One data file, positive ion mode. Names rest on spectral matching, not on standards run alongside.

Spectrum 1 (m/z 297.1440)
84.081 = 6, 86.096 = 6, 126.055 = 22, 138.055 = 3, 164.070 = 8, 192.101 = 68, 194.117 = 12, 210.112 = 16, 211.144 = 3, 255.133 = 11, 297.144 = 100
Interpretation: C14H21N2O5+; most likely C14H20N2O5 as [M+H]+. No structure assigned. Likely class: Carboxylic acids and derivatives. (p = 0.98). Retention time: 142 s.
Ranked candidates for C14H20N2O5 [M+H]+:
CC(=O)NC(CCCCn1cc(O)c(=O)cc1C)C(=O)O (in silico): 7%
CC(=O)NC(CCCCn1ccc(=O)c(O)c1C)C(=O)O (in silico): 5%
CC(=O)NC(CCCCNCC(=O)c1ccco1)C(=O)O (in silico): 4%
something else: 84%
Assigned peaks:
m/z 297.144 precursor
m/z 255.133 C12H19N2O4+ loss of C2H2O
m/z 211.144 C11H19N2O2+ loss of C3H2O3
m/z 210.112 C11H16NO3+ loss of C3H5NO2
m/z 194.117 C11H16NO2+
m/z 192.101 C11H14NO2+
m/z 164.070 C9H10NO2+
m/z 138.055 C7H8NO2+
m/z 126.055 C6H8NO2+
m/z 86.096 C5H12N+
m/z 84.081 C5H10N+

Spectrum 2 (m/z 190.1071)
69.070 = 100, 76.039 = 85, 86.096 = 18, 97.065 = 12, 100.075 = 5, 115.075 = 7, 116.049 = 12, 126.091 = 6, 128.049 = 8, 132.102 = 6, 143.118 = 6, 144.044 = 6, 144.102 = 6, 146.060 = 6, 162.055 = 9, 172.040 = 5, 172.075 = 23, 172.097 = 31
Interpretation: The ion is C8H16NO4+. Likely class: Carboxylic acids and derivatives. (p = 1.00). Retention time: 142 s.
Assigned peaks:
m/z 172.097 C8H14NO3+ loss of H2O
m/z 144.102 C7H14NO2+ loss of CH2O2
m/z 132.102 C6H14NO2+ loss of C2H2O2
m/z 126.091 C7H12NO+ loss of CH2O2 + H2O
m/z 115.075 C6H11O2+ loss of C2H5NO2
m/z 100.075 C5H10NO+ loss of C3H6O3
m/z 97.065 C6H9O+ loss of C2H7NO3
m/z 86.096 C5H12N+
m/z 76.039 C2H6NO2+
m/z 69.070 C5H9+

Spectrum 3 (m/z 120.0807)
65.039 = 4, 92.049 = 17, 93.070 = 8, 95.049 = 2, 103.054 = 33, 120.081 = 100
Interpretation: The ion is C8H10N+. (p = 1.00). Retention time: 143 s.
Assigned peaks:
m/z 120.081 precursor
m/z 103.054 C8H7+ loss of NH3
m/z 93.070 C7H9+ loss of HCN
m/z 92.049 C6H6N+ loss of C2H4
m/z 65.039 C5H5+ loss of C3H5N

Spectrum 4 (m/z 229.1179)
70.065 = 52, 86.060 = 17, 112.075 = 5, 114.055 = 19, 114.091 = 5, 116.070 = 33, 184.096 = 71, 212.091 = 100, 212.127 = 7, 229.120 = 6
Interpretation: C10H17N2O4+; most likely C10H16N2O4 as [M+H]+. No structure assigned. Likely class: Carboxylic acids and derivatives. (p = 0.99). Retention time: 143 s.
Ranked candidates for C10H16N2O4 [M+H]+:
NC(=O)CCCC(=O)N1CCCC1C(=O)O (in silico): 21%
something else: 79%
Assigned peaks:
m/z 229.120 precursor
m/z 212.091 C10H14NO4+ loss of NH3
m/z 184.096 C9H14NO3+ loss of CH3NO
m/z 116.070 C5H10NO2+
m/z 114.091 C6H12NO+
m/z 114.055 C5H8NO2+
m/z 112.075 C6H10NO+
m/z 86.060 C4H8NO+
m/z 70.065 C4H8N+

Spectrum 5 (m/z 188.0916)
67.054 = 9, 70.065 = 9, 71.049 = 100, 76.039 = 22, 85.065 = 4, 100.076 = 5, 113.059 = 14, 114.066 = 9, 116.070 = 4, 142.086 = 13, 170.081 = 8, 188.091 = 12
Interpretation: The ion is C8H14NO4+. Likely class: Carboxylic acids and derivatives. (p = 1.00). Retention time: 143 s.
Assigned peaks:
m/z 188.091 precursor
m/z 170.081 C8H12NO3+ loss of H2O
m/z 142.086 C7H12NO2+ loss of CH2O2
m/z 116.070 C5H10NO2+ loss of C3H4O2
m/z 113.059 C6H9O2+ loss of C2H5NO2
m/z 100.076 C5H10NO+ loss of C3H4O3
m/z 85.065 C5H9O+
m/z 76.039 C2H6NO2+
m/z 71.049 C4H7O+
m/z 70.065 C4H8N+
m/z 67.054 C5H7+

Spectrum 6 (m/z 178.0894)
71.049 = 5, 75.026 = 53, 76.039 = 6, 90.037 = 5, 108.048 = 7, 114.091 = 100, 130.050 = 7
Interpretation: Best ion formula, uncertain: C7H16NO2S+. (p = 0.79). Retention time: 143 s.
Assigned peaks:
m/z 114.091 C6H12NO+ loss of CH4OS
m/z 108.048 C3H10NOS+ loss of C4H6O
m/z 90.037 C3H8NS+ loss of C4H8O2
m/z 76.039 C2H6NO2+
m/z 75.026 C3H7S+
m/z 71.049 C4H7O+

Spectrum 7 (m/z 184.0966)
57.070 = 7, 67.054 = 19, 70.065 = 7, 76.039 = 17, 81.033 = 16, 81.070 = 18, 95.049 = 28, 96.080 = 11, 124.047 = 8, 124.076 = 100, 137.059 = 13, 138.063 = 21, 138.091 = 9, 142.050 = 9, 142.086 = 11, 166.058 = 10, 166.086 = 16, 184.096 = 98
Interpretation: The ion is C9H14NO3+. (p = 1.00). Retention time: 143 s.
Assigned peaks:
m/z 184.096 precursor
m/z 166.086 C9H12NO2+ loss of H2O
m/z 142.086 C7H12NO2+ loss of C2H2O
m/z 142.050 C6H8NO3+ loss of C3H6
m/z 138.091 C8H12NO+ loss of CH2O2
m/z 137.059 C8H9O2+ loss of CH5NO
m/z 124.076 C7H10NO+ loss of C2H4O2
m/z 96.080 C6H10N+ loss of C3H4O3
m/z 95.049 C6H7O+ loss of C3H7NO2
m/z 81.070 C6H9+
m/z 81.033 C5H5O+
m/z 76.039 C2H6NO2+
m/z 70.065 C4H8N+
m/z 67.054 C5H7+
m/z 57.070 C4H9+

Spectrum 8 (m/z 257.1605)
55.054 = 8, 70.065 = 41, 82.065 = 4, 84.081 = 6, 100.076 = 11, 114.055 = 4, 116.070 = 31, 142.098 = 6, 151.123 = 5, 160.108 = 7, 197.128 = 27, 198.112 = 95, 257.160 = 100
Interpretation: C11H21N4O3+; most likely C11H20N4O3 as [M+H]+. No structure assigned. Likely class: Carboxylic acids and derivatives. (p = 1.00). Retention time: 144 s.
Ranked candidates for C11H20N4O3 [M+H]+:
N=C(N)NCCCCC(=O)N1CCCC1C(=O)O (in silico): 20%
something else: 80%
Assigned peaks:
m/z 257.160 precursor
m/z 198.112 C10H16NO3+ loss of CH5N3
m/z 197.128 C10H17N2O2+ loss of CH4N2O
m/z 160.108 C6H14N3O2+ loss of C5H7NO
m/z 151.123 C9H15N2+
m/z 142.098 C6H12N3O+
m/z 116.070 C5H10NO2+
m/z 114.055 C5H8NO2+
m/z 100.076 C5H10NO+
m/z 84.081 C5H10N+
m/z 82.065 C5H8N+
m/z 70.065 C4H8N+
m/z 55.054 C4H7+

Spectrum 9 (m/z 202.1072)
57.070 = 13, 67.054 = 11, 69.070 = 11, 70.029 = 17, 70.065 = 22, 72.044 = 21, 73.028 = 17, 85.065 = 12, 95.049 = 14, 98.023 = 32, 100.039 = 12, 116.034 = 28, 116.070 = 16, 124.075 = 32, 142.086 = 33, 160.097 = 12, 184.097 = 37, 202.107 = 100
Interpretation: The ion is C9H16NO4+. Likely class: Organooxygen compounds. (p = 1.00). Retention time: 144 s.
Assigned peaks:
m/z 202.107 precursor
m/z 184.097 C9H14NO3+ loss of H2O
m/z 160.097 C7H14NO3+ loss of C2H2O
m/z 142.086 C7H12NO2+ loss of C2H4O2
m/z 124.075 C7H10NO+ loss of C2H6O3
m/z 116.070 C5H10NO2+ loss of C4H6O2
m/z 116.034 C4H6NO3+ loss of C5H10O
m/z 100.039 C4H6NO2+
m/z 98.023 C4H4NO2+
m/z 95.049 C6H7O+
m/z 85.065 C5H9O+
m/z 73.028 C3H5O2+
m/z 72.044 C3H6NO+
m/z 70.065 C4H8N+
m/z 70.029 C3H4NO+
m/z 69.070 C5H9+
m/z 67.054 C5H7+
m/z 57.070 C4H9+

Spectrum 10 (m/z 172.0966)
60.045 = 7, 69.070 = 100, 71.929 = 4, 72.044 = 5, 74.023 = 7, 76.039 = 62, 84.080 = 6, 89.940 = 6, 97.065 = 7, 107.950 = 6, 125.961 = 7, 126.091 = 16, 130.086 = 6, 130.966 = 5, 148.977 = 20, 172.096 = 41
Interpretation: The ion is C8H14NO3+. Likely class: Carboxylic acids and derivatives. (p = 1.00). Retention time: 144 s.
Assigned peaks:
m/z 172.096 precursor
m/z 130.086 C6H12NO2+ loss of C2H2O
m/z 126.091 C7H12NO+ loss of CH2O2
m/z 97.065 C6H9O+ loss of C2H5NO2
m/z 84.080 C5H10N+ loss of C3H4O3
m/z 76.039 C2H6NO2+ loss of C6H8O
m/z 74.023 C2H4NO2+ loss of C6H10O
m/z 72.044 C3H6NO+
m/z 69.070 C5H9+
m/z 60.045 C2H6NO+

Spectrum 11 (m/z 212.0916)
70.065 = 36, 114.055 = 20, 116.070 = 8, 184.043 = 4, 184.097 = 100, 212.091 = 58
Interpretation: The ion is C10H14NO4+. Likely class: Carboxylic acids and derivatives. (p = 0.99). Retention time: 144 s.
Assigned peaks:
m/z 212.091 precursor
m/z 184.097 C9H14NO3+ loss of CO
m/z 116.070 C5H10NO2+ loss of C5H4O2
m/z 114.055 C5H8NO2+ loss of C5H6O2
m/z 70.065 C4H8N+

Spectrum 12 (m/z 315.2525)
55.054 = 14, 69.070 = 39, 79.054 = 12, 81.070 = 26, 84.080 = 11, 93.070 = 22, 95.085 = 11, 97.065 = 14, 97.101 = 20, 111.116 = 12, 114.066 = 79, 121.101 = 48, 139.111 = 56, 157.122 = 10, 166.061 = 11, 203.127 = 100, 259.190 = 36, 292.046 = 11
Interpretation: [M+H]+, C18H34O4, CCCCOC(=O)CCCCCCCCC(=O)OCCCC, Dibutyl sebacate [level 2]. Class: Lipids and lipid-like molecules > Fatty Acyls. Retention time: 145 s.
Assigned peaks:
m/z 259.190 C14H27O4+ loss of C4H8
m/z 203.127 C10H19O4+
m/z 157.122 C9H17O2+
m/z 139.111 C9H15O+
m/z 111.116 C8H15+
m/z 97.101 C7H13+
m/z 97.065 C6H9O+
m/z 95.085 C7H11+
m/z 93.070 C7H9+
m/z 81.070 C6H9+
m/z 79.054 C6H7+
m/z 69.070 C5H9+
m/z 55.054 C4H7+

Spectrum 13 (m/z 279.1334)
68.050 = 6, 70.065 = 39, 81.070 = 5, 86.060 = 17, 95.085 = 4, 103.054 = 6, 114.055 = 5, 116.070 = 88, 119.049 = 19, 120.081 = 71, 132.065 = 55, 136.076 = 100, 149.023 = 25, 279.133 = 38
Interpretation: C14H18N2O4, [M+H]+: tyrosyl-proline or an isomer (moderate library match). O=C(O)C1CCCN1C(=O)C(N)Cc1ccc(O)cc1. Compound class: Organic acids and derivatives / Carboxylic acids and derivatives. Retention time: 145 s.
Assigned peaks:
m/z 279.133 precursor
m/z 136.076 C8H10NO+
m/z 132.065 C5H10NO3+
m/z 120.081 C8H10N+
m/z 119.049 C8H7O+
m/z 116.070 C5H10NO2+
m/z 114.055 C5H8NO2+
m/z 70.065 C4H8N+

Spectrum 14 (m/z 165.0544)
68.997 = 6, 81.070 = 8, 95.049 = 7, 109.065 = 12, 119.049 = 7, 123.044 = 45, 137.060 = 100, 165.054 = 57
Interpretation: The ion is C9H9O3+. (p = 1.00). Retention time: 145 s.
Assigned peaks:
m/z 165.054 precursor
m/z 137.060 C8H9O2+ loss of CO
m/z 123.044 C7H7O2+ loss of C2H2O
m/z 119.049 C8H7O+ loss of CH2O2
m/z 109.065 C7H9O+ loss of C2O2
m/z 95.049 C6H7O+ loss of C3H2O2
m/z 81.070 C6H9+ loss of C3O3
m/z 68.997 C3HO2+ loss of C6H8O

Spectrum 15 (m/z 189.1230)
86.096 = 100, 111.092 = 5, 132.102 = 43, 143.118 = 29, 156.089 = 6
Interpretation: C8H17N2O3+; most likely C8H16N2O3 as [M+H]+. No structure assigned. Likely class: Carboxylic acids and derivatives. (p = 0.97). Retention time: 146 s.
Ranked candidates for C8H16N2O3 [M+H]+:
Gly-Ile, CCC(C)C(NC(=O)CN)C(=O)O: 15%
Gly-Leu, CC(C)CC(NC(=O)CN)C(=O)O: 12%
something else: 73%
Assigned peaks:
m/z 143.118 C7H15N2O+ loss of CH2O2
m/z 132.102 C6H14NO2+ loss of C2H3NO
m/z 111.092 C6H11N2+ loss of C2H6O3
m/z 86.096 C5H12N+

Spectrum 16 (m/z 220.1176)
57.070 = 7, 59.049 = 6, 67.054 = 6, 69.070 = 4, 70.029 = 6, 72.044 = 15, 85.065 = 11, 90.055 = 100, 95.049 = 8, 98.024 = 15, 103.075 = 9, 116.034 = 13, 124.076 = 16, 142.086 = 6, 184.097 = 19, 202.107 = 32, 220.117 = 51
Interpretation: Level 2: pantothenic acid | C9H17NO5 | [M+H]+ | C(CC(=O)O)NC(=O)C(O)C(C)(C)CO No standard was run, so an isomer is possible. Class: Organooxygen compounds. Retention time: 146 s.
Assigned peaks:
m/z 220.117 precursor
m/z 202.107 C9H16NO4+ loss of H2O
m/z 184.097 C9H14NO3+ loss of 2 H2O
m/z 142.086 C7H12NO2+ loss of C2H6O3
m/z 124.076 C7H10NO+ loss of C2H8O4
m/z 116.034 C4H6NO3+
m/z 103.075 C5H11O2+
m/z 98.024 C4H4NO2+
m/z 95.049 C6H7O+
m/z 90.055 C3H8NO2+
m/z 85.065 C5H9O+
m/z 72.044 C3H6NO+
m/z 70.029 C3H4NO+
m/z 69.070 C5H9+
m/z 67.054 C5H7+
m/z 59.049 C3H7O+
m/z 57.070 C4H9+

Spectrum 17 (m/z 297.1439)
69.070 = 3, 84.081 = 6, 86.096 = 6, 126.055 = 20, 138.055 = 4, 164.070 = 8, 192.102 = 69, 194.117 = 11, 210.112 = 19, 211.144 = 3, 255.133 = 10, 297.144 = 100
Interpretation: C14H21N2O5+; most likely C14H20N2O5 as [M+H]+. No structure assigned. Likely class: Carboxylic acids and derivatives. (p = 0.98). Retention time: 146 s.
Ranked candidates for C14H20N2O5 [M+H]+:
CC(=O)NC(CCCCn1cc(O)c(=O)cc1C)C(=O)O (in silico): 7%
CC(=O)NC(CCCCn1ccc(=O)c(O)c1C)C(=O)O (in silico): 5%
CC(=O)NC(CCCCNCC(=O)c1ccco1)C(=O)O (in silico): 4%
something else: 84%
Assigned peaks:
m/z 297.144 precursor
m/z 255.133 C12H19N2O4+ loss of C2H2O
m/z 211.144 C11H19N2O2+ loss of C3H2O3
m/z 210.112 C11H16NO3+ loss of C3H5NO2
m/z 194.117 C11H16NO2+
m/z 192.102 C11H14NO2+
m/z 164.070 C9H10NO2+
m/z 138.055 C7H8NO2+
m/z 126.055 C6H8NO2+
m/z 86.096 C5H12N+
m/z 84.081 C5H10N+
m/z 69.070 C5H9+

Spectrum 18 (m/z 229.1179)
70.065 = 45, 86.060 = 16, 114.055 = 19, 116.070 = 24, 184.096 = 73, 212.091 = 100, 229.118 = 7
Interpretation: C10H17N2O4+; most likely C10H16N2O4 as [M+H]+. No structure assigned. Likely class: Carboxylic acids and derivatives. (p = 0.99). Retention time: 146 s.
Ranked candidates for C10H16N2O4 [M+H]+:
NC(=O)CCCC(=O)N1CCCC1C(=O)O (in silico): 21%
something else: 79%
Assigned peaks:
m/z 229.118 precursor
m/z 212.091 C10H14NO4+ loss of NH3
m/z 184.096 C9H14NO3+ loss of CH3NO
m/z 116.070 C5H10NO2+
m/z 114.055 C5H8NO2+
m/z 86.060 C4H8NO+
m/z 70.065 C4H8N+

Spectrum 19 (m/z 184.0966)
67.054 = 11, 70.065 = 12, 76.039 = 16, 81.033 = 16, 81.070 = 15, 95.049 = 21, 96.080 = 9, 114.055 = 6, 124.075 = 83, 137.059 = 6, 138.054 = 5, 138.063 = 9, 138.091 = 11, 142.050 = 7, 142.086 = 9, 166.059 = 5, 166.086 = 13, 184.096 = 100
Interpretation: The ion is C9H14NO3+. (p = 1.00). Retention time: 147 s.
Assigned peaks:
m/z 184.096 precursor
m/z 166.086 C9H12NO2+ loss of H2O
m/z 142.086 C7H12NO2+ loss of C2H2O
m/z 142.050 C6H8NO3+ loss of C3H6
m/z 138.091 C8H12NO+ loss of CH2O2
m/z 138.054 C7H8NO2+ loss of C2H6O
m/z 137.059 C8H9O2+ loss of CH5NO
m/z 124.075 C7H10NO+ loss of C2H4O2
m/z 114.055 C5H8NO2+ loss of C4H6O
m/z 96.080 C6H10N+ loss of C3H4O3
m/z 95.049 C6H7O+ loss of C3H7NO2
m/z 81.070 C6H9+
m/z 81.033 C5H5O+
m/z 76.039 C2H6NO2+
m/z 70.065 C4H8N+
m/z 67.054 C5H7+

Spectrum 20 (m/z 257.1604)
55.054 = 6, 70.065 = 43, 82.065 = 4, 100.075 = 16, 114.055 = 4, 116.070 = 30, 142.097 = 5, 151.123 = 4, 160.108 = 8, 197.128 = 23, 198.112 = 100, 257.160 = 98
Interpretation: C11H21N4O3+; most likely C11H20N4O3 as [M+H]+. No structure assigned. Likely class: Carboxylic acids and derivatives. (p = 1.00). Retention time: 147 s.
Ranked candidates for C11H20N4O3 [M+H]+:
N=C(N)NCCCCC(=O)N1CCCC1C(=O)O (in silico): 20%
something else: 80%
Assigned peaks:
m/z 257.160 precursor
m/z 198.112 C10H16NO3+ loss of CH5N3
m/z 197.128 C10H17N2O2+ loss of CH4N2O
m/z 160.108 C6H14N3O2+ loss of C5H7NO
m/z 151.123 C9H15N2+
m/z 142.097 C6H12N3O+
m/z 116.070 C5H10NO2+
m/z 114.055 C5H8NO2+
m/z 100.075 C5H10NO+
m/z 82.065 C5H8N+
m/z 70.065 C4H8N+
m/z 55.054 C4H7+

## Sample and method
Sample origin: Mus musculus
Acquired on: Q Exactive
Sample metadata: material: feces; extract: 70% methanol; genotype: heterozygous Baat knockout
Project: BAAT knockout mouse metabolome
Tags: Mouse, bile acid, BAAT
Repository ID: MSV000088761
